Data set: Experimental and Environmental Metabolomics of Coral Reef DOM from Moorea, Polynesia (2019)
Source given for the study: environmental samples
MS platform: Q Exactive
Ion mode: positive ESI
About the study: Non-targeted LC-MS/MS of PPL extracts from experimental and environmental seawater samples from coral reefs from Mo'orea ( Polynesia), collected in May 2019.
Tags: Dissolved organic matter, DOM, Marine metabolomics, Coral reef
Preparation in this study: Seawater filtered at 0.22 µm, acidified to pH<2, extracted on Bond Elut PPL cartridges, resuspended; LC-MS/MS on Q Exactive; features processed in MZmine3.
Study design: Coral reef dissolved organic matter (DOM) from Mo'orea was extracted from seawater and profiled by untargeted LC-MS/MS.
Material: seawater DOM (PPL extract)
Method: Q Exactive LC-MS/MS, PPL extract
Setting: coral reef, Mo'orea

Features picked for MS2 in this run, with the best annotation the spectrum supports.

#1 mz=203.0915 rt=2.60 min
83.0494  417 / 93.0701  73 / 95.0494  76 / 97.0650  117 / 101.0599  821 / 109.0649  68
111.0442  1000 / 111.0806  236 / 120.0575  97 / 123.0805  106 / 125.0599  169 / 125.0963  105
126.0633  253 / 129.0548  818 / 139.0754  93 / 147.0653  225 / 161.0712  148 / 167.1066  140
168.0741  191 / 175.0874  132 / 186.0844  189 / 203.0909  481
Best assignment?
Composition C9H15O5+; not identified further.
Annotated peaks: 203.0909: C9H15O5+ precursor; 147.0653: C6H11O4+ (loss of C3H4O); 139.0754: C8H11O2+ (loss of CH2O2 + H2O); 129.0548: C6H9O3+ (loss of C3H6O2); 125.0963: C8H13O+ (loss of CH2O4); 125.0599: C7H9O2+ (loss of C2H6O3); 123.0805: C8H11O+ (loss of CH4O4); 111.0806: C7H11O+ (loss of C2H4O4); 111.0442: C6H7O2+ (loss of C3H8O3); 109.0649: C7H9O+ (loss of C2H6O4); 101.0599: C5H9O2+ (loss of C4H6O3); 97.0650: C6H9O+ (loss of C3H6O4); 95.0494: C6H7O+ (loss of C3H8O4); 93.0701: C7H9+ (loss of C2H6O5); 83.0494: C5H7O+ (loss of C4H8O4)
Ranked candidates: 6-(2,3-dihydroxypropoxy)-6-oxohexanoic acid, O=C(O)CCCCC(=O)OCC(O)CO as [M+H-H2O]+: 0.09; 6-(oxiran-2-ylmethoxy)-6-oxohexanoic acid, O=C(O)CCCCC(=O)OCC1CO1 as [M+H]+: 0.03; O=C1CCCCC(=O)OCC(O)CO1 as [M+H]+ (in silico): 0.03; other: 0.85

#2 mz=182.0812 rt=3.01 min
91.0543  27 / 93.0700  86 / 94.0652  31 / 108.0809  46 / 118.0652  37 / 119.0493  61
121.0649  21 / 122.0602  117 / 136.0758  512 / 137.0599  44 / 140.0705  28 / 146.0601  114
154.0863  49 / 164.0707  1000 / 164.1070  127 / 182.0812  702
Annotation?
Composition C9H12NO3+; not identified further.
Annotated peaks: 182.0812: C9H12NO3+ precursor; 164.0707: C9H10NO2+ (loss of H2O); 154.0863: C8H12NO2+ (loss of CO); 146.0601: C9H8NO+ (loss of 2 H2O); 137.0599: C8H9O2+ (loss of CH3NO); 136.0758: C8H10NO+ (loss of CH2O2); 122.0602: C7H8NO+ (loss of C2H4O2); 119.0493: C8H7O+ (loss of CH5NO2); 108.0809: C7H10N+ (loss of C2H2O3); 93.0700: C7H9+ (loss of C2H3NO3)

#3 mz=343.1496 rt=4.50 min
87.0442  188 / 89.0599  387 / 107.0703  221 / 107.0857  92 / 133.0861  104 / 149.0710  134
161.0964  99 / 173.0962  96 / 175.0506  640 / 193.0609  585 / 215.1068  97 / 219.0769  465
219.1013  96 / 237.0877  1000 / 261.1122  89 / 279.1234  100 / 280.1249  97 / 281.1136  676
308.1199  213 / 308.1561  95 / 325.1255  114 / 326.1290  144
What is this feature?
Likely formula C15H22N2O7 ([M+H]+, ion C15H23N2O7+). Class: Benzene and substituted derivatives.
Annotated peaks: 281.1136: C13H17N2O5+ (loss of C2H6O2); 237.0877: C11H13N2O4+ (loss of C4H10O3); 219.1013: C13H15O3+ (loss of C2H8N2O4); 215.1068: C14H15O2+ (loss of CH8N2O5); 193.0609: C9H9N2O3+ (loss of C6H14O4); 175.0506: C9H7N2O2+ (loss of C6H16O5); 173.0962: C12H13O+ (loss of C3H10N2O6); 161.0964: C11H13O+ (loss of C4H10N2O6); 149.0710: C8H9N2O+ (loss of C7H14O6); 133.0861: C6H13O3+; 107.0857: C8H11+; 107.0703: C4H11O3+; 89.0599: C4H9O2+; 87.0442: C4H7O2+

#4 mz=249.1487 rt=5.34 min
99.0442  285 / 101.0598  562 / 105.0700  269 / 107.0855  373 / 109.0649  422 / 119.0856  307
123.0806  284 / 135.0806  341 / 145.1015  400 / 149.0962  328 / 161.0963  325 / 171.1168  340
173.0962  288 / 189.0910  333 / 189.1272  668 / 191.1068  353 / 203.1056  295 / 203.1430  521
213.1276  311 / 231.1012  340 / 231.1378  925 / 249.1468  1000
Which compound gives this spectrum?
Unknown.

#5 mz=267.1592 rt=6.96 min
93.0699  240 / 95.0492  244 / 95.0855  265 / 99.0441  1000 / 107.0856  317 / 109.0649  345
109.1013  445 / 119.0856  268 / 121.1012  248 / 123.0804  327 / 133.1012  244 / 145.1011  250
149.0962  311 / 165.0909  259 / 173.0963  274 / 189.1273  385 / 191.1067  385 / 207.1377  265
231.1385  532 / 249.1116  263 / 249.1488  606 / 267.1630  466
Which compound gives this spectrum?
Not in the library, but it fragments like 7-methylidene-10-oxo-4-propan-2-ylundec-5-enoic acid (C=C(C=CC(CCC(=O)O)C(C)C)CCC(C)=O) offset by +13.9793 = +O -H2. Ion C15H23O4+, neutral C15H22O4. The scaffold is a hypothesis.
Annotated peaks: 249.1488: C15H21O3+ (loss of H2O); 231.1385: C15H19O2+ (loss of 2 H2O); 207.1377: C13H19O2+ (loss of C2H4O2); 191.1067: C12H15O2+ (loss of C3H8O2); 189.1273: C13H17O+ (loss of C2H6O3); 173.0963: C12H13O+ (loss of C3H10O3); 165.0909: C10H13O2+ (loss of C5H10O2); 149.0962: C10H13O+ (loss of C5H10O3); 133.1012: C10H13+ (loss of C5H10O4); 123.0804: C8H11O+ (loss of C7H12O3); 121.1012: C9H13+ (loss of C6H10O4); 119.0856: C9H11+ (loss of C6H12O4); 109.1013: C8H13+ (loss of C7H10O4); 109.0649: C7H9O+ (loss of C8H14O3); 107.0856: C8H11+ (loss of C7H12O4); 99.0441: C5H7O2+ (loss of C10H16O2); 95.0855: C7H11+ (loss of C8H12O4); 95.0492: C6H7O+ (loss of C9H16O3); 93.0699: C7H9+ (loss of C8H14O4)

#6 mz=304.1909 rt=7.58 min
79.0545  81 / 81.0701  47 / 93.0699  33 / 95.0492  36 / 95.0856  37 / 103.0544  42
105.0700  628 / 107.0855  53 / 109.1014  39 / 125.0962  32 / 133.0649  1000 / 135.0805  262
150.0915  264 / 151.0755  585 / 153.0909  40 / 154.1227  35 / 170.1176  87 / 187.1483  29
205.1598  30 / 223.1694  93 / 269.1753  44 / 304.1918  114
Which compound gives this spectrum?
Composition C18H26NO3+; not identified further.
Annotated peaks: 304.1918: C18H26NO3+ precursor; 223.1694: C14H23O2+ (loss of C4H3NO); 170.1176: C9H16NO2+ (loss of C9H10O); 153.0909: C9H13O2+ (loss of C9H13NO); 151.0755: C9H11O2+ (loss of C9H15NO); 150.0915: C9H12NO+ (loss of C9H14O2); 135.0805: C9H11O+ (loss of C9H15NO2); 133.0649: C9H9O+ (loss of C9H17NO2); 107.0855: C8H11+ (loss of C10H15NO3); 105.0700: C8H9+ (loss of C10H17NO3); 103.0544: C8H7+; 81.0701: C6H9+; 79.0545: C6H7+

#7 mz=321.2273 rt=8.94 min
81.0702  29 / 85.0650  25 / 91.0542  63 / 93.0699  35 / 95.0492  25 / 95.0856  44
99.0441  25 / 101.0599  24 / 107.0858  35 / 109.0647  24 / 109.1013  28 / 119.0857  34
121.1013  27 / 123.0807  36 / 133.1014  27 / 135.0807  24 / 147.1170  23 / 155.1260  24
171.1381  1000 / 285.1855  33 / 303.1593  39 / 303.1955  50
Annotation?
Likely formula C16H32O6 ([M+H]+, ion C16H33O6+).
Annotated peaks: 171.1381: C10H19O2+ (loss of C6H14O4); 95.0856: C7H11+; 91.0542: C7H7+
Ranked candidates for C16H32O6 [M+H]+: 2-[2-[2-(2-hydroxyethoxy)ethoxy]ethoxy]ethyl octanoate, CCCCCCCC(=O)OCCOCCOCCOCCO: 0.24; other: 0.76

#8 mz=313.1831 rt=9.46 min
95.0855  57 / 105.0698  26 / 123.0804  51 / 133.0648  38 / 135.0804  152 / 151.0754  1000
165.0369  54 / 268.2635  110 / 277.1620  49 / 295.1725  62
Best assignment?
Ion formula probably C17H29O3S+.
Annotated peaks: 295.1725: C17H27O2S+ (loss of H2O); 277.1620: C17H25OS+ (loss of 2 H2O); 165.0369: C9H9OS+ (loss of C8H20O2); 151.0754: C9H11O2+ (loss of C8H18OS); 135.0804: C9H11O+ (loss of C8H18O2S); 123.0804: C8H11O+ (loss of C9H18O2S); 95.0855: C7H11+

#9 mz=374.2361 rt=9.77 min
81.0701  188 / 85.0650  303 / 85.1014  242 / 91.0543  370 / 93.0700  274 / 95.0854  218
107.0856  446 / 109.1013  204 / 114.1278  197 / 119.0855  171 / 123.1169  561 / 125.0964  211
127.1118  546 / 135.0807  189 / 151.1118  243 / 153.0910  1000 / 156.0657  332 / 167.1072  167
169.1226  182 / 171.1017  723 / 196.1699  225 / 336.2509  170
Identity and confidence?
Ion formula probably C19H36NO4S+.
Annotated peaks: 196.1699: C12H22NO+ (loss of C7H14O3S); 171.1017: C9H15O3+; 169.1226: C10H17O2+; 167.1072: C10H15O2+; 156.0657: C7H10NO3+; 153.0910: C9H13O2+; 151.1118: C10H15O+; 135.0807: C9H11O+; 127.1118: C8H15O+; 125.0964: C8H13O+; 123.1169: C9H15+; 119.0855: C9H11+; 114.1278: C7H16N+; 109.1013: C8H13+; 107.0856: C8H11+; 95.0854: C7H11+; 93.0700: C7H9+; 91.0543: C7H7+; 85.1014: C6H13+; 85.0650: C5H9O+; 81.0701: C6H9+

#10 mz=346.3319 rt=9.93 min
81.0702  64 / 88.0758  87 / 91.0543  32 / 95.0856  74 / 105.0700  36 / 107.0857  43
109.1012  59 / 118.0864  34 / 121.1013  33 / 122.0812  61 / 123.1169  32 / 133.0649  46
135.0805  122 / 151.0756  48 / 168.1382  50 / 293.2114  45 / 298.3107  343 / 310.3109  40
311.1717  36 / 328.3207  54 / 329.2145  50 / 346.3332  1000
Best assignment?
Ion formula probably C20H44NO3+.
Annotated peaks: 346.3332: C20H44NO3+ precursor; 328.3207: C20H42NO2+ (loss of H2O); 310.3109: C20H40NO+ (loss of 2 H2O); 298.3107: C19H40NO+ (loss of CH4O2); 168.1382: C10H18NO+ (loss of C10H26O2); 123.1169: C9H15+; 122.0812: C4H12NO3+; 121.1013: C9H13+; 118.0864: C5H12NO2+; 109.1012: C8H13+; 107.0857: C8H11+; 105.0700: C8H9+; 95.0856: C7H11+; 91.0543: C7H7+; 88.0758: C4H10NO+; 81.0702: C6H9+

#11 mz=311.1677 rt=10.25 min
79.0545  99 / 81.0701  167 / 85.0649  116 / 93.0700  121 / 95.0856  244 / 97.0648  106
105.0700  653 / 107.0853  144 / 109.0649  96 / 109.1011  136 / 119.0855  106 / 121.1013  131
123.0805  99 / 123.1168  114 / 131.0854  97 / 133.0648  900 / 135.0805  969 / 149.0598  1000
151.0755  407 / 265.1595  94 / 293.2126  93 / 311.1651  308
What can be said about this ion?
The ion is best explained as C17H27O3S+.
Annotated peaks: 311.1651: C17H27O3S+ precursor; 151.0755: C9H11O2+ (loss of C8H16OS); 149.0598: C9H9O2+ (loss of C8H18OS); 135.0805: C9H11O+ (loss of C8H16O2S); 133.0648: C9H9O+ (loss of C8H18O2S); 131.0854: C10H11+ (loss of C7H16O3S); 123.1168: C9H15+ (loss of C8H12O3S); 123.0805: C8H11O+ (loss of C9H16O2S); 121.1013: C9H13+ (loss of C8H14O3S); 119.0855: C9H11+ (loss of C8H16O3S); 109.1011: C8H13+; 109.0649: C7H9O+; 107.0853: C8H11+; 105.0700: C8H9+; 97.0648: C6H9O+; 95.0856: C7H11+; 93.0700: C7H9+; 85.0649: C5H9O+; 81.0701: C6H9+; 79.0545: C6H7+

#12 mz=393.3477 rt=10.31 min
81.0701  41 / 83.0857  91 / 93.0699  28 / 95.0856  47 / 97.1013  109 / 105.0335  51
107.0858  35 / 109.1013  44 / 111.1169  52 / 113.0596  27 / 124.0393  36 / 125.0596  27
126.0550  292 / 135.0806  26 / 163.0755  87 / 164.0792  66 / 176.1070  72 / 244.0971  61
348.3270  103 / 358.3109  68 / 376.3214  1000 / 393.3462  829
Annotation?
Composition C24H45N2O2+; not identified further.
Annotated peaks: 393.3462: C24H45N2O2+ precursor; 376.3214: C24H42NO2+ (loss of NH3); 358.3109: C24H40NO+ (loss of H2O + NH3); 348.3270: C23H42NO+ (loss of CH3NO); 176.1070: C11H14NO+; 163.0755: C10H11O2+; 126.0550: C6H8NO2+; 111.1169: C8H15+; 109.1013: C8H13+; 105.0335: C7H5O+; 97.1013: C7H13+; 95.0856: C7H11+; 83.0857: C6H11+; 81.0701: C6H9+

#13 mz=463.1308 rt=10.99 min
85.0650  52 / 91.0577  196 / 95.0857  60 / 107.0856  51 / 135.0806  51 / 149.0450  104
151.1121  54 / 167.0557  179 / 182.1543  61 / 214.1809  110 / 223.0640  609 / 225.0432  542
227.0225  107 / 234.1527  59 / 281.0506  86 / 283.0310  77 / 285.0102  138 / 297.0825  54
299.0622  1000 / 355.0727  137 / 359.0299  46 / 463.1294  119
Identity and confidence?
Composition C23H22F3N2O3S+; not identified further.
Annotated peaks: 463.1294: C23H22F3N2O3S+ precursor; 359.0299: C17H9F2N2O3S+ (loss of C6H13F); 355.0727: C16H14F3N2O2S+ (loss of C7H8O); 299.0622: C16H9F2N2O2+ (loss of C7H13FOS); 297.0825: C20H10FN2+ (loss of C3H12F2O3S); 135.0806: C9H11O+; 107.0856: C8H11+; 95.0857: C7H11+; 91.0577: C4H11S+; 85.0650: C5H9O+

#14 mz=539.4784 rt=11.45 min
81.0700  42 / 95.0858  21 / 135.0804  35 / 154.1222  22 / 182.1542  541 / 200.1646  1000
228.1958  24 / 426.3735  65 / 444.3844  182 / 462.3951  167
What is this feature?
Composition C32H63N2O4+; not identified further.
Annotated peaks: 462.3951: C29H52NO3+ (loss of C3H11NO); 444.3844: C29H50NO2+ (loss of C3H13NO2); 426.3735: C29H48NO+ (loss of C3H15NO3); 200.1646: C11H22NO2+; 182.1542: C11H20NO+; 81.0700: C6H9+

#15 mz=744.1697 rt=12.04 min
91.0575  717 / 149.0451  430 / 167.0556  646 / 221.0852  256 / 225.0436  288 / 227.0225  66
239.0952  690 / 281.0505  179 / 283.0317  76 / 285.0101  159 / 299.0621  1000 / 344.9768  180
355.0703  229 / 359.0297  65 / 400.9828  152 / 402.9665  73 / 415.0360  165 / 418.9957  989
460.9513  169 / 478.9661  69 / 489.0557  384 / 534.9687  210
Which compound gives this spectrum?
Not annotated.

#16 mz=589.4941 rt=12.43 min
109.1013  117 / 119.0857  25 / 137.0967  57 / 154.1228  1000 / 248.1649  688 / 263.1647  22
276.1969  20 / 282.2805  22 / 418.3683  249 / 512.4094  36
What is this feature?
Ion formula probably C36H65N2O4+. Another ion of the same compound would help confirm this.
Annotated peaks: 418.3683: C27H48NO2+ (loss of C9H17NO2); 248.1649: C15H22NO2+; 154.1228: C9H16NO+; 137.0967: C9H13O+; 109.1013: C8H13+
